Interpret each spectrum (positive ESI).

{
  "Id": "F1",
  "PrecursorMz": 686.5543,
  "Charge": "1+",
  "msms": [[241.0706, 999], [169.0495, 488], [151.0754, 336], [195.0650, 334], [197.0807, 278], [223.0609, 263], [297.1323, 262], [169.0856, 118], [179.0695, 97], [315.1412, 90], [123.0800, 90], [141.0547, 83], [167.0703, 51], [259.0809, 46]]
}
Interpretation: Unassigned. RT 435 s.

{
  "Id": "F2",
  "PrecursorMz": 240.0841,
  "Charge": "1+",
  "msms": [[172.0969, 999, "C8H14NO3+ (loss of CHNaO2)"], [87.0441, 687, "C4H7O2+"], [158.0813, 253, "C7H12NO3+ (loss of C2H3NaO2)"], [240.0844, 100, "C9H15NNaO5+ (precursor)"]]
}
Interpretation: Composition C9H15NNaO5+; not identified further. Another ion of the same compound would help confirm this. RT 450 s.

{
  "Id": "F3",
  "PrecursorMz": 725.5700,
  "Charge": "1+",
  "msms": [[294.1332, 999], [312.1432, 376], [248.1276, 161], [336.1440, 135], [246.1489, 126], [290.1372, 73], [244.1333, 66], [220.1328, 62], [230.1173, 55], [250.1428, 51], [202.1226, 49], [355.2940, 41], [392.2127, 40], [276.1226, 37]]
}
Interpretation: No confident match or formula. RT 387 s.

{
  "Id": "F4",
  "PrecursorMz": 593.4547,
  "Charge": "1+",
  "msms": [[177.0546, 999, "C10H9O3+"], [195.0655, 366, "C10H11O4+"], [145.0285, 135, "C9H5O2+"], [95.0855, 104, "C7H11+"], [81.0699, 56, "C6H9+"], [149.1326, 52, "C11H17+"], [310.3085, 40], [123.1168, 37], [121.1011, 34]]
}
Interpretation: Composition C39H61O4+; not identified further. RT 438 s.

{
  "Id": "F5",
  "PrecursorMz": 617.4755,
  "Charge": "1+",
  "msms": [[335.2192, 999, "C18H32NaO4+"], [617.4762, 980, "C36H66NaO6+ (precursor)"], [195.0993, 332, "C9H16NaO3+"], [235.1306, 230, "C12H20NaO3+"], [305.2459, 33]]
}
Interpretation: Composition C36H66NaO6+; not identified further. RT 376 s.

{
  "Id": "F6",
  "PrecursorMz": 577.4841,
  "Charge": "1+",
  "msms": [[279.2317, 999, "C18H31O2+"], [81.0700, 640, "C6H9+"], [95.0855, 637, "C7H11+"], [109.1012, 389, "C8H13+"], [121.1012, 226, "C9H13+"], [135.1169, 196, "C10H15+"], [261.2215, 183, "C18H29O+"], [123.1167, 182, "C9H15+"], [137.1323, 135, "C10H17+"], [107.0855, 87, "C8H11+"], [559.4703, 86, "C36H63O4+ (loss of H2O)"], [83.0859, 82, "C6H11+"], [133.1013, 81, "C10H13+"], [93.0698, 71, "C7H9+"]]
}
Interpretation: Ion formula probably C36H65O5+. RT 374 s.

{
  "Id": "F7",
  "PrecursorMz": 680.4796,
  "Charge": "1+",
  "msms": [[495.2661, 999, "C30H40O4P+"], [607.3913, 600, "C38H56O4P+ (loss of C4H11N)"], [551.3284, 553, "C34H48O4P+"], [439.2036, 529, "C26H32O4P+"], [663.4528, 383, "C42H64O4P+ (loss of NH3)"], [383.1403, 322, "C22H24O4P+"], [327.0778, 145, "C18H16O4P+"]]
}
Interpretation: Tris(2,4-di-tert-butylphenyl)phosphate, CC(C)(C)c1ccc(OP(=O)(Oc2ccc(C(C)(C)C)cc2C(C)(C)C)Oc2ccc(C(C)(C)C)cc2C(C)(C)C)c(C(C)(C)C)c1 or a close isomer (C42H63O4P, [M+NH4]+). RT 452 s.
Structure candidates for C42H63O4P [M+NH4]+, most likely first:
  Tris(2,4-di-tert-butylphenyl)phosphate, CC(C)(C)c1ccc(OP(=O)(Oc2ccc(C(C)(C)C)cc2C(C)(C)C)Oc2ccc(C(C)(C)C)cc2C(C)(C)C)c(C(C)(C)C)c1 42%
  none of these 58%

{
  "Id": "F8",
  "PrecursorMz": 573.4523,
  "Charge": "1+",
  "msms": [[81.0699, 999, "C6H9+"], [95.0854, 877, "C7H11+"], [277.2154, 824, "C18H29O2+"], [109.1013, 436, "C8H13+"], [93.0699, 415, "C7H9+"], [121.1010, 406, "C9H13+"], [135.1167, 381, "C10H15+"], [149.1324, 360, "C11H17+"], [107.0852, 348, "C8H11+"], [79.0544, 297, "C6H7+"], [147.1167, 271, "C11H15+"], [295.2266, 258, "C18H31O3+"], [133.1011, 247, "C10H13+"], [261.2206, 243, "C18H29O+"]]
}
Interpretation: Ion formula probably C36H61O5+. RT 348 s.

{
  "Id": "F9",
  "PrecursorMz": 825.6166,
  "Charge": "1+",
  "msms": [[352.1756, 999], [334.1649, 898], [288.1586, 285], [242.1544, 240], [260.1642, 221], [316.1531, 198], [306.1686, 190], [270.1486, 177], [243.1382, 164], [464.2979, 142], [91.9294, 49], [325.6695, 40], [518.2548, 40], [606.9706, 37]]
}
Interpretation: No confident match or formula. RT 391 s.

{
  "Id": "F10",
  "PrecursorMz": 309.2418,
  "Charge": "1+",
  "msms": [[309.2424, 999, "C19H33O3+ (precursor)"], [277.2155, 393, "C18H29O2+ (loss of CH4O)"], [81.0701, 380, "C6H9+"], [95.0855, 267, "C7H11+"], [109.1011, 200, "C8H13+"], [151.1119, 173, "C10H15O+"], [93.0699, 159, "C7H9+"], [79.0542, 153, "C6H7+"], [107.0854, 135, "C8H11+"], [161.1329, 122, "C12H17+"], [121.1012, 81, "C9H13+"], [147.1167, 77, "C11H15+"], [133.1006, 68, "C10H13+"], [135.1167, 67, "C10H15+"]]
}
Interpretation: Composition C19H33O3+; not identified further. RT 338 s.

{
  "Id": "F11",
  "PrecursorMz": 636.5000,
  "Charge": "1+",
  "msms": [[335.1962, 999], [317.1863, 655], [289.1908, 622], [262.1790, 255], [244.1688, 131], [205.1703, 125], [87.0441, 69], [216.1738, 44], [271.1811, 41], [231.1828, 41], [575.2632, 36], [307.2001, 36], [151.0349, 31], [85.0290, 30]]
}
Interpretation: Not annotated. RT 353 s.

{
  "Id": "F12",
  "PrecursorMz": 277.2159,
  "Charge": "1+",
  "msms": [[277.2157, 999, "C18H29O2+ (precursor)"], [93.0699, 712, "C7H9+"], [135.1168, 519, "C10H15+"], [107.0855, 507, "C8H11+"], [81.0700, 456, "C6H9+"], [121.1011, 428, "C9H13+"], [179.1431, 358, "C12H19O+ (loss of C6H10O)"], [79.0544, 355, "C6H7+"], [95.0855, 300, "C7H11+"], [151.1118, 277, "C10H15O+"], [149.1325, 213, "C11H17+"], [133.1011, 187, "C10H13+"], [105.0699, 186, "C8H9+"], [95.0491, 180, "C6H7O+"]]
}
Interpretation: Composition C18H29O2+; not identified further. RT 332 s.

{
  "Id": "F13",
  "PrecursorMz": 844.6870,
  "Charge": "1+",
  "msms": [[664.6248, 999, "C42H82NO4+"], [262.2527, 467, "C18H32N+"], [280.2633, 422, "C18H34NO+"], [682.6388, 213], [646.6112, 202, "C42H80NO3+"], [298.2744, 143, "C18H36NO2+"], [81.0699, 110, "C6H9+"], [95.0852, 83, "C7H11+"], [107.0855, 78, "C8H11+"], [263.2366, 73, "C18H31O+"], [133.1011, 41, "C10H13+"], [245.2258, 41, "C18H29+"], [119.0852, 40, "C9H11+"], [90.0549, 40, "C3H8NO2+"]]
}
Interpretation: Ion C48H94NO10+, likely [M+H]+ of C48H93NO10; structure open. RT 438 s.

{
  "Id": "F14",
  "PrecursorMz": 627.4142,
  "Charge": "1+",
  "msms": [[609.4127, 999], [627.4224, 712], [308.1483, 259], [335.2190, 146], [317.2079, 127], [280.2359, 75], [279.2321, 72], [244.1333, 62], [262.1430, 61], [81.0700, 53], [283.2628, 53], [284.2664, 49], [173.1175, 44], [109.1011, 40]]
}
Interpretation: Unassigned. RT 345 s.

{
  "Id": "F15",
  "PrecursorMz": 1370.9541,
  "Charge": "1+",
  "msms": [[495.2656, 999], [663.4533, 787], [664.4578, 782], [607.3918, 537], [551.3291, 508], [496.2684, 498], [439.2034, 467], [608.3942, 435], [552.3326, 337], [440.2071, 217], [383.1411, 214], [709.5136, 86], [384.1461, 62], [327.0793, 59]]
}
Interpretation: Not annotated. RT 458 s.

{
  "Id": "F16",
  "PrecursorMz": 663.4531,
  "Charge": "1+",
  "msms": [[495.2656, 999, "C30H40O4P+"], [439.2031, 619, "C26H32O4P+"], [551.3284, 502, "C34H48O4P+"], [383.1407, 427, "C22H24O4P+"], [607.3912, 319, "C38H56O4P+ (loss of C4H8)"], [327.0777, 259], [663.4465, 60, "C42H64O4P+ (precursor)"]]
}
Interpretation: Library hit: Tris(2,4-di-tert-butylphenyl)phosphate; C42H63O4P; [M+H]+; C(C)(C)(C)c1ccc(OP(=O)(Oc2ccc(C(C)(C)C)cc2C(C)(C)C)Oc2ccc(C(C)(C)C)cc2C(C)(C)C)c(C(C)(C)C)c1. RT 453 s.

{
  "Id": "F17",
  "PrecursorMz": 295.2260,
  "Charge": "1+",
  "msms": [[277.2157, 999, "C18H29O2+ (loss of H2O)"], [295.2264, 595, "C18H31O3+ (precursor)"], [111.0805, 378, "C7H11O+"], [95.0855, 308, "C7H11+"], [81.0701, 274, "C6H9+"], [165.1273, 271, "C11H17O+"], [93.0700, 260, "C7H9+"], [151.1119, 233, "C10H15O+"], [107.0857, 189, "C8H11+"], [161.1328, 181, "C12H17+"], [119.0854, 179, "C9H11+"], [99.0804, 175, "C6H11O+"], [121.1011, 175, "C9H13+"], [109.1012, 174, "C8H13+"]]
}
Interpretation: Composition C18H31O3+; not identified further. RT 362 s.

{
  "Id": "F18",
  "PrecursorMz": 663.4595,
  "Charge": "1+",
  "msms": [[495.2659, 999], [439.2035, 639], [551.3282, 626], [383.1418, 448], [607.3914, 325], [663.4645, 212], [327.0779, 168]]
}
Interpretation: Unassigned. RT 344 s.

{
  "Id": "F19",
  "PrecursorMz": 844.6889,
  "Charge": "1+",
  "msms": [[664.6252, 999, "C42H82NO4+"], [262.2523, 560, "C18H32N+"], [280.2634, 453, "C18H34NO+"], [682.6318, 221, "C42H84NO5+"], [646.6116, 217, "C42H80NO3+"], [298.2734, 165, "C18H36NO2+"], [81.0701, 162, "C6H9+"], [263.2367, 79, "C18H31O+"], [91.9276, 79], [119.0857, 61, "C9H11+"], [628.6049, 56], [487.4117, 49], [250.2524, 44, "C17H32N+"], [99.8805, 43]]
}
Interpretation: Ion C48H94NO10+, likely [M+H]+ of C48H93NO10; structure open. Class: Sphingolipids. RT 451 s.

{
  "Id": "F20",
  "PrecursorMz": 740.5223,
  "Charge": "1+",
  "msms": [[599.5037, 999, "C39H67O4+"], [81.0700, 372, "C6H9+"], [95.0855, 306, "C7H11+"], [109.1012, 113, "C8H13+"], [93.0699, 91, "C7H9+"], [79.0545, 79, "C6H7+"], [123.1167, 78, "C9H15+"], [121.1009, 70, "C9H13+"], [107.0855, 65, "C8H11+"], [133.1014, 61, "C10H13+"], [306.2781, 58, "C20H36NO+"], [263.2364, 58, "C18H31O+"], [83.0856, 49, "C6H11+"], [105.0699, 46, "C8H9+"]]
}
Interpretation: Fragments are those of a phosphatidylethanolamine. Mass fits PE 36:4, C41H74NO8P, as [M+H]+. RT 460 s.

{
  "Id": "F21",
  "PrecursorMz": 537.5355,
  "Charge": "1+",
  "msms": [[282.2787, 999, "C18H36NO+"], [281.2948, 291, "C18H37N2+"], [299.3049, 231, "C18H39N2O+"], [537.5292, 63, "C34H69N2O2+ (precursor)"]]
}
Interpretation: Composition C34H69N2O2+; not identified further. RT 413 s.

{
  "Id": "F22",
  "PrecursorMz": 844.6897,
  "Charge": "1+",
  "msms": [[664.6233, 999, "C42H82NO4+"], [262.2529, 492, "C18H32N+"], [280.2630, 351, "C18H34NO+"], [646.6138, 222, "C42H80NO3+"], [682.6351, 201, "C42H84NO5+"], [298.2733, 167, "C18H36NO2+"], [95.0857, 120, "C7H11+"], [109.1010, 56, "C8H13+"], [91.9281, 54], [107.0850, 52, "C8H11+"], [81.0702, 49, "C6H9+"], [263.2372, 44, "C18H31O+"], [245.2259, 41, "C18H29+"], [93.0699, 40]]
}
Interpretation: Ion C48H94NO10+, likely [M+H]+ of C48H93NO10; structure open. RT 459 s.

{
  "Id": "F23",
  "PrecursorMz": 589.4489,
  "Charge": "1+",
  "msms": [[277.2158, 999, "C18H29O2+"], [589.4442, 554, "C36H61O6+ (precursor)"], [295.2261, 427, "C18H31O3+"], [177.0548, 287, "C10H9O3+"], [93.0698, 106, "C7H9+"], [107.0854, 96, "C8H11+"], [259.2052, 95, "C18H27O+"], [81.0700, 92, "C6H9+"], [109.1012, 90, "C8H13+"], [121.1012, 90, "C9H13+"], [95.0855, 87, "C7H11+"], [145.0283, 51, "C9H5O2+"], [151.1118, 49, "C10H15O+"], [179.1430, 49, "C12H19O+"]]
}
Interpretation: Composition C36H61O6+; not identified further. RT 352 s.

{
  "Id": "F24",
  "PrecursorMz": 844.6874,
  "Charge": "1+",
  "msms": [[664.6246, 999, "C42H82NO4+"], [262.2528, 546, "C18H32N+"], [280.2632, 346, "C18H34NO+"], [682.6331, 206, "C42H84NO5+"], [646.6149, 180, "C42H80NO3+"], [298.2735, 118, "C18H36NO2+"], [95.0855, 94, "C7H11+"], [263.2375, 90, "C18H31O+"], [81.0701, 84, "C6H9+"], [109.1013, 82, "C8H13+"], [119.0855, 49, "C9H11+"], [93.0699, 43, "C7H9+"], [107.0855, 42, "C8H11+"], [245.2251, 42, "C18H29+"]]
}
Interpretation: Ion C48H94NO10+, likely [M+H]+ of C48H93NO10; structure open. Class: Sphingolipids. RT 445 s.

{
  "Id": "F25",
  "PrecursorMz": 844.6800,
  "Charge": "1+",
  "msms": [[664.6246, 999, "C42H82NO4+"], [262.2526, 474, "C18H32N+"], [280.2639, 383, "C18H34NO+"], [298.2737, 219, "C18H36NO2+"], [646.6116, 189, "C42H80NO3+"], [682.6335, 189, "C42H84NO5+"], [263.2363, 91, "C18H31O+"], [81.0701, 90, "C6H9+"], [95.0855, 84, "C7H11+"], [119.0857, 59, "C9H11+"], [107.0857, 58, "C8H11+"], [740.9676, 54], [813.3689, 52], [322.1467, 51]]
}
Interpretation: Ion C48H94NO10+, likely [M+H]+ of C48H93NO10; structure open. RT 456 s.

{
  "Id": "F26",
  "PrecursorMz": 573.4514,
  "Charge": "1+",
  "msms": [[277.2156, 999, "C18H29O2+"], [81.0700, 874, "C6H9+"], [95.0855, 834, "C7H11+"], [93.0699, 761, "C7H9+"], [107.0855, 640, "C8H11+"], [121.1011, 595, "C9H13+"], [135.1168, 574, "C10H15+"], [261.2210, 573, "C18H29O+"], [79.0544, 565], [109.1011, 534, "C8H13+"], [133.1011, 525, "C10H13+"], [147.1168, 436, "C11H15+"], [149.1325, 417, "C11H17+"], [161.1325, 395, "C12H17+"]]
}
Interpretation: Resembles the [M+H]+ spectrum of a known compound (CC(=O)OC(C)(C)C1CCC(C)(C2CCC3(C)C2CCC2C4(C)CCC(O)C(C)(C)C4CCC23C)O1, m/z 503.4095); the precursor differs by +C4H6O. (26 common, 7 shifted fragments) Formula C36H60O5, [M+H]+. The formula is firmer than the structure. RT 335 s.

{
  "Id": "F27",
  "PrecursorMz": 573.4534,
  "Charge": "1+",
  "msms": [[81.0700, 999, "C6H9+"], [95.0855, 869, "C7H11+"], [277.2155, 708, "C18H29O2+"], [93.0699, 702, "C7H9+"], [555.4406, 681, "C36H59O4+ (loss of H2O)"], [387.3254, 636, "C26H43O2+"], [107.0854, 614, "C8H11+"], [121.1011, 550, "C9H13+"], [119.0854, 543, "C9H11+"], [105.0699, 511, "C8H9+"], [79.0545, 505, "C6H7+"], [109.1013, 497, "C8H13+"], [161.1327, 490, "C12H17+"], [261.2203, 477, "C18H29O+"]]
}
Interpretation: Formula only (level 4): C36H60O5, [M+H]+. RT 337 s.

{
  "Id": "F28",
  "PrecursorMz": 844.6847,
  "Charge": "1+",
  "msms": [[664.6245, 999, "C42H82NO4+"], [262.2532, 498, "C18H32N+"], [280.2627, 367, "C18H34NO+"], [682.6357, 207, "C42H84NO5+"], [646.6160, 190, "C42H80NO3+"], [298.2730, 152, "C18H36NO2+"], [95.0855, 114, "C7H11+"], [109.1011, 89, "C8H13+"], [81.0699, 52, "C6H9+"], [245.2268, 49, "C18H29+"], [384.3831, 49, "C24H50NO2+"], [197.0806, 48, "C10H13O4+"], [133.1013, 48, "C10H13+"], [263.2365, 42, "C18H31O+"]]
}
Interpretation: Ion C48H94NO10+, likely [M+H]+ of C48H93NO10; structure open. Class: Sphingolipids. RT 441 s.

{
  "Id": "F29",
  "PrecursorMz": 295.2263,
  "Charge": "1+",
  "msms": [[277.2162, 999, "C18H29O2+ (loss of H2O)"], [111.0806, 576, "C7H11O+"], [295.2263, 401, "C18H31O3+ (precursor)"], [165.1277, 309, "C11H17O+"], [95.0856, 308, "C7H11+"], [81.0699, 268, "C6H9+"], [172.0965, 252], [147.1170, 240, "C11H15+"], [107.0860, 205, "C8H11+"], [151.1122, 201, "C10H15O+"], [93.0700, 199, "C7H9+"], [133.1011, 196, "C10H13+"], [79.0542, 169, "C6H7+"], [121.1011, 165, "C9H13+"]]
}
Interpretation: Composition C18H31O3+; not identified further. RT 375 s.

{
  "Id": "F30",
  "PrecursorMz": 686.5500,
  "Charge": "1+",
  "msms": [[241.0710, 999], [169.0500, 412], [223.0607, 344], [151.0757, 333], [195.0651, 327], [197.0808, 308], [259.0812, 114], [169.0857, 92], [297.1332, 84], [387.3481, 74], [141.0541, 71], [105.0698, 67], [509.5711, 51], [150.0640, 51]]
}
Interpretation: Unknown. RT 439 s.

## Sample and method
Organism: Zea mays
Acquired on: Q-Exactive
Study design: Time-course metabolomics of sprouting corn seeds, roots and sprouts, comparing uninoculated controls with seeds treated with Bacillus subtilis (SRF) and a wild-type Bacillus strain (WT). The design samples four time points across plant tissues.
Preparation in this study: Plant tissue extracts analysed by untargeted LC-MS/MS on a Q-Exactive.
Sample metadata: time: time point T3; material: seed; treatment: uninoculated control
Project: Corn Time Laps II
